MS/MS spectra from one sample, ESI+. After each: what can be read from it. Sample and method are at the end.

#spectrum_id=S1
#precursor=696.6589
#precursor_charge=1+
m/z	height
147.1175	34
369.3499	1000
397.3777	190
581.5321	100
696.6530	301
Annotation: Fragments are those of a cholesteryl ester. Mass fits CE 20:1, C47H82O2, as [M+NH4]+. Elutes at 678 s.
Annotated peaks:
- 369.3499 C27H45+
- 581.5321 C40H69O2+

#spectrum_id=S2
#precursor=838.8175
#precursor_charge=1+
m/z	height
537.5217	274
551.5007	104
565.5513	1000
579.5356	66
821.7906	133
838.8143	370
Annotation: C53H104O5, seen as [M+NH4]+: TG O-50:0. Sum composition; the individual chains are not resolved. Class: ether triacylglycerol. Elutes at 671 s.
Annotated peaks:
- 537.5217 C35H69O3+
- 838.8143 C53H108NO5+ (precursor)

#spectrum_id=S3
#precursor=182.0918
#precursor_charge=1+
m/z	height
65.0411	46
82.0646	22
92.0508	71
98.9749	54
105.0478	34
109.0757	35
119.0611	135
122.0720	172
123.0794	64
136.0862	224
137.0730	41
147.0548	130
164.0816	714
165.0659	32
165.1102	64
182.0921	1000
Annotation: Ion C8H12N3O2+, likely [M+H]+ of C8H11N3O2; structure open. Elutes at 1084 s.
Annotated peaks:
- 109.0757 C6H9N2+ (loss of C2H3NO2)
- 119.0611 C7H7N2+ (loss of CH5NO2)
- 122.0720 C6H8N3+ (loss of C2H4O2)
- 136.0862 C7H10N3+ (loss of CH2O2)
- 147.0548 C8H7N2O+ (loss of H2O + NH3)
- 164.0816 C8H10N3O+ (loss of H2O)
- 165.0659 C8H9N2O2+ (loss of NH3)
- 182.0921 C8H12N3O2+ (precursor)

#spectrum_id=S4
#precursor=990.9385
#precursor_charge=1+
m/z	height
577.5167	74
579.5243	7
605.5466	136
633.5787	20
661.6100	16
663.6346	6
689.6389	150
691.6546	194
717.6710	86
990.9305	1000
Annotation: triacylglycerol; TG 60:1; C63H120O6; [M+NH4]+. Only the total of carbons and double bonds is known. Elutes at 712 s.
Annotated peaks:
- 577.5167 C37H69O4+
- 605.5466 C39H73O4+
- 633.5787 C41H77O4+
- 661.6100 C43H81O4+
- 717.6710 C47H89O4+

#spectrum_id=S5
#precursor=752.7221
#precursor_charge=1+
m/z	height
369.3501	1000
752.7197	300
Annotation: Fragments are those of a cholesteryl ester. Mass fits CE 24:1, C51H90O2, as [M+NH4]+. Double-bond position and branching are not determined. Elutes at 720 s.
Annotated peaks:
- 369.3501 C27H45+
- 752.7197 C51H94NO2+ (precursor)

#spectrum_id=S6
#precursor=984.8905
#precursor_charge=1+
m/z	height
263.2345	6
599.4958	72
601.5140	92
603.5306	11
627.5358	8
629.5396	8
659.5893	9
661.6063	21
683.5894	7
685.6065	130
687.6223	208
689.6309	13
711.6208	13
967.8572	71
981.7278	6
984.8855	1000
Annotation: The ion is best explained as C63H118NO6+. Elutes at 669 s.
Annotated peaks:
- 599.4958 C38H65NO4+•
- 603.5306 C39H71O4+
- 984.8855 C63H118NO6+ (precursor)

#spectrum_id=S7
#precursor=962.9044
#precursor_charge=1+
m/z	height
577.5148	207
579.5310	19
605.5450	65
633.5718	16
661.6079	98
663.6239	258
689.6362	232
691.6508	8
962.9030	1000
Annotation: Level 4: C61H120NO6+. Elutes at 694 s.
Annotated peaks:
- 579.5310 C37H71O4+
- 663.6239 C43H83O4+
- 689.6362 C44H83NO4+•
- 962.9030 C61H120NO6+ (precursor)

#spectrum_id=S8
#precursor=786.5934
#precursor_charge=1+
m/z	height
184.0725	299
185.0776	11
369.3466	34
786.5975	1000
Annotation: Composition C44H85NO8P+; not identified further. Class: Glycerophospholipids. Elutes at 675 s.
Annotated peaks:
- 184.0725 C5H15NO4P+
- 786.5975 C44H85NO8P+ (precursor)

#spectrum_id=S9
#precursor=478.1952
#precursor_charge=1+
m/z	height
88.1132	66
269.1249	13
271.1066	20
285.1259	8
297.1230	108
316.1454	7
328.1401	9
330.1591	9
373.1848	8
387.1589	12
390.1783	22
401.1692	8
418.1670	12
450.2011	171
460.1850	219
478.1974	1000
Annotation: Composition C26H28N3O6+; not identified further. Elutes at 1079 s.
Annotated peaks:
- 88.1132 C5H14N+
- 271.1066 C15H15N2O3+
- 297.1230 C17H17N2O3+
- 387.1589 C25H23O4+ (loss of CH5N3O2)
- 418.1670 C25H24NO5+ (loss of CH4N2O)
- 450.2011 C25H28N3O5+ (loss of CO)
- 460.1850 C26H26N3O5+ (loss of H2O)
- 478.1974 C26H28N3O6+ (precursor)

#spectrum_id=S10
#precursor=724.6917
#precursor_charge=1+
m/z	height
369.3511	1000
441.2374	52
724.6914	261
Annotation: [M+NH4]+ of CE 22:1, C49H86O2 (rule-based lipid annotation). The chain is known only by its carbons and double bonds. Elutes at 699 s.
Annotated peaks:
- 369.3511 C27H45+
- 724.6914 C49H90NO2+ (precursor)

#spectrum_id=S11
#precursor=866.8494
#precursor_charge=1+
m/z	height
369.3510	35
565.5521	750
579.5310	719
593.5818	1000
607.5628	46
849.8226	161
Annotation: TG O-52:0, C55H108O5, [M+NH4]+ (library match). Only the total of carbons and double bonds is known. Class: ether triacylglycerol. Elutes at 686 s.
Annotated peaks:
- 565.5521 C37H73O3+

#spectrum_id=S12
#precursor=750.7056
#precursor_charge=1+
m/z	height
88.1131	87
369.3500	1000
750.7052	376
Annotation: Fragments are those of a cholesteryl ester. Mass fits CE 24:2, C51H88O2, as [M+NH4]+. Double-bond position and branching are not determined. Elutes at 702 s.
Annotated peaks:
- 88.1131 C5H14N+
- 369.3500 C27H45+
- 750.7052 C51H92NO2+ (precursor)

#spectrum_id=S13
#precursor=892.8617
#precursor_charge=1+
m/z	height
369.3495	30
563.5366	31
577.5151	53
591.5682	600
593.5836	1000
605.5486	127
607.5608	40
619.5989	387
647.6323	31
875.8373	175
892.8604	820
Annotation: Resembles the [M+NH4]+ spectrum of TG 54:1 (m/z 906.8484); the precursor differs by +H2 -O. Ion C57H114NO5+, neutral C57H110O5. Treat the relationship as a lead only. Elutes at 687 s.
Annotated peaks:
- 619.5989 C41H79O3+
- 875.8373 C57H111O5+ (loss of NH3)
- 892.8604 C57H114NO5+ (precursor)

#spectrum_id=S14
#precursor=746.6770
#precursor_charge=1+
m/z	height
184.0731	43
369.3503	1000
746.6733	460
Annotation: [M+NH4]+ of CE 24:4, C51H84O2 (rule-based lipid annotation). Elutes at 681 s.
Annotated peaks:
- 369.3503 C27H45+
- 746.6733 C51H88NO2+ (precursor)

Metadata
Organism: Homo sapiens
Clinical group: Coats disease
Title: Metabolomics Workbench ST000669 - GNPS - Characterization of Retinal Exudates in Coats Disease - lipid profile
